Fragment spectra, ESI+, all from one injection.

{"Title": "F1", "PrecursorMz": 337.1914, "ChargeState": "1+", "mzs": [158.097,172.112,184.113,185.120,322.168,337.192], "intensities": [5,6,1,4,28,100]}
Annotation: Tentative composition C21H25N2O2+. Observed at 0.9 min. Energy setting: 27.5.
Annotated peaks: m/z 158.097 C11H12N+ loss of C10H13NO2; m/z 172.112 C12H14N+ loss of C9H11NO2; m/z 184.113 C13H14N+ loss of C8H11NO2; m/z 185.120 C13H15N+•; m/z 322.168 C20H22N2O2+•; m/z 337.192 C21H25N2O2+ (precursor)

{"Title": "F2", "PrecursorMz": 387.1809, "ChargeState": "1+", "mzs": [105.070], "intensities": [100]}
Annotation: Ion formula C22H27O6+; adduct and structure open. Observed at 1.1 min. Energy setting: 27.5.
Annotated peaks: m/z 105.070 C8H9+

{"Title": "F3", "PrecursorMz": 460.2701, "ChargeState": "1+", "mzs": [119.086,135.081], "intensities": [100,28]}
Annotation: Precursor ion composition C26H38NO6+; no structure assigned. Observed at 1.1 min. Energy setting: 27.5.
Annotated peaks: m/z 119.086 C9H11+; m/z 135.081 C9H11O+

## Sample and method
Organism: Homo sapiens
Acquired on: Thermo Q Exactive Orbitrap
Clinical group: healthy
Extract: acetonitrile phase (polar lipids)
Material: adipose tissue
Sample metadata: sample source: Gluteal WAT; chromatography: Reversed phase; Thermo Accucore C18 (150 x 2.1mm,2.6um); extraction phase: ACN
Study: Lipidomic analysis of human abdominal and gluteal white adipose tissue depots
